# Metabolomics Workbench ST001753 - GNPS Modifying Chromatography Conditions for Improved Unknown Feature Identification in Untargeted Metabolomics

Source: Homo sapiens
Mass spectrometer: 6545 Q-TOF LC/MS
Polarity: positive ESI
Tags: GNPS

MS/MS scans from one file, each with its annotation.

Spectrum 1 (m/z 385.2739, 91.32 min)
main peaks, over 25% | 57.034 / 67.055 [C5H7+] / 79.054 [C6H7+] / 81.070 [C6H9+] / 91.054 [C7H7+] / 93.070 [C7H9+] / 105.069 [C8H9+] / 117.070 [C9H9+] / 119.085 [C9H11+] / 131.086 / 133.100
other peaks, up to 25% | 69.069 / 95.086 [C7H11+] / 107.086 [C8H11+]
Interpretation: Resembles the [M+H-H2O]+ spectrum of 21,21-O-dihydroophiobolin G (CC(C)=CC=CC(C)C1CCC2(C)CC3C(C)=CC(=O)C3C(CO)=CCC12, m/z 351.2682); the precursor differs by +H2O2. Ion formula C25H37O3+. The formula is firmer than the structure.

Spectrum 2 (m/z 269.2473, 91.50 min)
main peaks, over 25% | 55.055 [C4H7+] / 57.070 [C4H9+] / 69.070 [C5H9+] / 71.085 [C5H11+ loss of C12H22O2] / 81.070 [C6H9+ loss of C11H24O2] / 83.086 [C6H11+ loss of C11H22O2] / 93.070 [C7H9+ loss of C10H24O2] / 95.086 [C7H11+ loss of C10H22O2] / 97.100 [C7H13+ loss of C10H20O2] / 109.101 [C8H13+ loss of C9H20O2] / 121.100 [C9H13+ loss of C8H20O2] / 135.117 [C10H15+ loss of C7H18O2]
other peaks, up to 25% | 149.132 / 219.209
Interpretation: Ion formula C17H33O2+; adduct and structure open. Class: Fatty Acyls.
Structure candidates for C17H34O3 [M+H-H2O]+, most likely first: methyl 7-hydroxyhexadecanoate, CCCCCCCCCC(O)CCCCCC(=O)OC (7%); methyl 10-hydroxyhexadecanoate, CCCCCCC(O)CCCCCCCCC(=O)OC (7%); methyl 8-hydroxyhexadecanoate, CCCCCCCCC(O)CCCCCCC(=O)OC (6%); methyl 6-hydroxyhexadecanoate, CCCCCCCCCCC(O)CCCCC(=O)OC (5%); methyl 9-hydroxyhexadecanoate, CCCCCCCC(O)CCCCCCCC(=O)OC (3%); something else (72%)

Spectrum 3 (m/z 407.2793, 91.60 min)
main peaks, over 25% | 121.100 / 125.060 [C7H9O2+] / 173.131 [C13H17+] / 213.162 / 231.173 [C16H23O+ loss of C8H16O4] / 249.184 [C16H25O2+ loss of C8H14O3] / 335.235 [C24H31O+ loss of H8O4] / 353.246 [C24H33O2+ loss of 3 H2O] / 371.256 [C24H35O3+ loss of 2 H2O] / 389.268 [C24H37O4+ loss of H2O] / 407.277 [C24H39O5+ (precursor)]
other peaks, up to 25% | 85.064 [C5H9O+] / 247.165 / 255.172
Interpretation: Ion formula C24H39O5+; adduct and structure open. Class: Steroids and steroid derivatives.

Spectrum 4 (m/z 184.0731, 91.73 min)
main peaks, over 25% | 86.096 [C5H12N+ loss of H3PO4] / 125.000 [C2H6O4P+ loss of C3H9N]
other peaks, up to 25% | 45.034 [C2H5O+ loss of C3H10NO3P] / 60.081 [C3H10N+ loss of C2H5O4P] / 71.073 / 98.984 [H4O4P+ loss of C5H11N] / 104.106 / 166.062 / 184.072 [C5H15NO4P+ (precursor)]
Interpretation: Ion formula C5H15NO4P+; adduct and structure open.

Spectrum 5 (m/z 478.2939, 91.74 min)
main peaks, over 25% | 44.050 [C2H6N+] / 62.060 [C2H8NO+] / 337.273 [C21H37O3+ loss of C2H8NO4P]
other peaks, up to 25% | 216.062 / 263.236 [C18H31O+] / 306.277 / 338.276 / 478.291 [C23H45NO7P+ (precursor)]
Interpretation: lysophosphatidylethanolamine; LPE 18:2; C23H44NO7P; [M+H]+.

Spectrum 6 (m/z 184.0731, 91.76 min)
main peaks, over 25% | 86.096 [C5H12N+ loss of H3PO4] / 124.999 [C2H6O4P+ loss of C3H9N]
other peaks, up to 25% | 45.034 [C2H5O+ loss of C3H10NO3P] / 60.081 [C3H10N+ loss of C2H5O4P] / 71.073 / 98.984 [H4O4P+ loss of C5H11N] / 166.062 [C5H13NO3P+ loss of H2O] / 184.073 [C5H15NO4P+ (precursor)]
Interpretation: Ion formula C5H15NO4P+; adduct and structure open.

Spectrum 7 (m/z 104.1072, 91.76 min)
main peaks, over 25% | 45.034 [C2H5O+ loss of C3H9N] / 58.065 [C3H8N+ dimethyliminium] / 60.081 [C3H10N+ protonated trimethylamine] / 104.107 [C5H14NO+ (precursor)]
other peaks, up to 25% | 44.049 [C2H6N+ loss of C3H8O] / 45.058 / 59.074 / 62.982
Interpretation: [M]+, C5H14NO, C[N+](C)(C)CCO, Choline [level 2] Isomers are not excluded. Belongs to Organic nitrogen compounds > Organonitrogen compounds.

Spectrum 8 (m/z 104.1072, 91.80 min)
main peaks, over 25% | 45.034 [C2H5O+ loss of C3H9N] / 60.081 [C3H10N+ protonated trimethylamine] / 104.107 [C5H14NO+ (precursor)]
other peaks, up to 25% | 44.050 / 45.058 / 58.066 [C3H8N+ dimethyliminium] / 59.073
Interpretation: [M]+, C5H14NO, C[N+](C)(C)CCO, Choline [level 2]. Compound class: Organic nitrogen compounds > Organonitrogen compounds.

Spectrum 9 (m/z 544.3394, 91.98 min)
main peaks, over 25% | 104.107 [C5H14NO+] / 184.073 [C5H15NO4P+] / 544.340 [C28H51NO7P+ (precursor)]
other peaks, up to 25% | 86.097 [C5H12N+] / 526.329 [C28H49NO6P+ loss of H2O]
Interpretation: lysophosphatidylcholine; LPC 20:4; C28H50NO7P; [M+H]+.

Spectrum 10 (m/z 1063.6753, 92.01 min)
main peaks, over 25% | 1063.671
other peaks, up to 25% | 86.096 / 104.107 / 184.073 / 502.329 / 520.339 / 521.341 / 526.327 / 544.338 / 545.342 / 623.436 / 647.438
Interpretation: Unassigned.

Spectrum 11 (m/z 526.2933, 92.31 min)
main peaks, over 25% | 44.050 [C2H6N+] / 62.060 [C2H8NO+] / 385.273 [C25H37O3+ loss of C2H8NO4P]
other peaks, up to 25% | 81.070 / 95.086 / 98.984 / 216.061 / 354.276 / 386.278 / 483.238 / 508.282 [C27H43NO6P+ loss of H2O] / 526.289 [C27H45NO7P+ (precursor)]
Interpretation: Lipid: LPE 22:6 (C27H44NO7P, [M+H]+). The chain is known only by its carbons and double bonds.

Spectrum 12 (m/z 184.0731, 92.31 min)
main peaks, over 25% | 86.096 [C5H12N+ loss of H3PO4] / 124.999 [C2H6O4P+ loss of C3H9N]
other peaks, up to 25% | 45.034 [C2H5O+ loss of C3H10NO3P] / 60.081 [C3H10N+ loss of C2H5O4P] / 71.072 / 98.984 [H4O4P+ loss of C5H11N] / 104.107 [C5H14NO+ loss of HPO3] / 166.062 / 184.072 [C5H15NO4P+ (precursor)]
Interpretation: Ion formula C5H15NO4P+; adduct and structure open.

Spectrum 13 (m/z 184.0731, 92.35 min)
main peaks, over 25% | 86.096 [C5H12N+ loss of H3PO4] / 125.000 [C2H6O4P+ loss of C3H9N]
other peaks, up to 25% | 45.034 [C2H5O+ loss of C3H10NO3P] / 60.081 [C3H10N+ loss of C2H5O4P] / 71.073 / 98.984 [H4O4P+ loss of C5H11N] / 104.107 [C5H14NO+ loss of HPO3] / 166.062 [C5H13NO3P+ loss of H2O] / 184.073 [C5H15NO4P+ (precursor)]
Interpretation: Ion formula C5H15NO4P+; adduct and structure open.

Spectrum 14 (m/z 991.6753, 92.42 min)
main peaks, over 25% | 991.672 [C48H101N2O14P2+ (precursor)]
other peaks, up to 25% | 184.073 [C5H15NO4P+] / 496.338 [C24H51NO7P+] / 497.343
Interpretation: Ion formula C48H101N2O14P2+; adduct and structure open. Class: Glycerophospholipids.

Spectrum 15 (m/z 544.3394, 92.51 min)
main peaks, over 25% | 104.107 [C5H14NO+] / 184.073 [C5H15NO4P+] / 544.339 [C28H51NO7P+ (precursor)]
other peaks, up to 25% | 86.097 [C5H12N+] / 258.109 / 526.330 [C28H49NO6P+ loss of H2O]
Interpretation: lysophosphatidylcholine; LPC 20:4; C28H50NO7P; [M+H]+. The chain is known only by its carbons and double bonds.

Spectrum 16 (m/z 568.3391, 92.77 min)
main peaks, over 25% | 104.107 [C5H14NO+] / 184.073 [C5H15NO4P+] / 568.339 [C30H51NO7P+ (precursor)]
other peaks, up to 25% | 86.097 [C5H12N+] / 105.110 / 509.254 / 550.327 [C30H49NO6P+ loss of H2O]
Interpretation: Level 3: LPC 22:6 | C30H50NO7P | [M+H]+. The chain is known only by its carbons and double bonds.

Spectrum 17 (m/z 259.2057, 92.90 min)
main peaks, over 25% | 43.018 [C2H3O+] / 69.070 [C5H9+ loss of C13H18O] / 71.049 [C4H7O+ loss of C14H20] / 81.070 [C6H9+ loss of C12H18O] / 95.085 [C7H11+ loss of C11H16O] / 109.101 [C8H13+ loss of C10H14O] / 119.085 [C9H11+ loss of C9H16O] / 123.117 [C9H15+ loss of C9H12O] / 133.100 [C10H13+ loss of C8H14O] / 145.100 / 159.116 [C12H15+ loss of C6H12O] / 161.133 / 175.147 [C13H19+ loss of C5H8O]
other peaks, up to 25% | 93.070 [C7H9+ loss of C11H18O]
Interpretation: Ion formula C18H27O+; adduct and structure open. Class: Prenol lipids.

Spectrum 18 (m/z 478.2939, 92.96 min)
main peaks, over 25% | 44.050 [C2H6N+] / 337.273 [C21H37O3+ loss of C2H8NO4P]
other peaks, up to 25% | 62.060 [C2H8NO+] / 67.054 / 69.069 / 97.100 / 104.107 / 109.101 [C8H13+] / 155.011 [C3H8O5P+] / 245.221 / 263.236 [C18H31O+] / 306.278 [C20H36NO+ loss of C3H9O6P] / 311.217 / 338.277
Interpretation: [M+H]+ of LPE 18:2, C23H44NO7P (rule-based lipid annotation).

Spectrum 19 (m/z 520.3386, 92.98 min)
main peaks, over 25% | 104.107 [C5H14NO+] / 184.073 [C5H15NO4P+] / 520.340 [C26H51NO7P+ (precursor)]
other peaks, up to 25% | 86.096 [C5H12N+] / 502.328 [C26H49NO6P+ loss of H2O]
Interpretation: Lipid: LPC 18:2 (C26H50NO7P, [M+H]+).

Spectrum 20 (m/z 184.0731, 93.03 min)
main peaks, over 25% | 86.097 [C5H12N+ loss of H3PO4] / 98.984 [H4O4P+ loss of C5H11N] / 125.000 [C2H6O4P+ loss of C3H9N]
other peaks, up to 25% | 45.034 [C2H5O+ loss of C3H10NO3P] / 58.066 [C3H8N+ loss of C2H7O4P] / 60.082 [C3H10N+ loss of C2H5O4P] / 71.073 / 94.071 / 104.107 [C5H14NO+ loss of HPO3] / 166.063 / 184.073 [C5H15NO4P+ (precursor)]
Interpretation: Ion formula C5H15NO4P+; adduct and structure open.
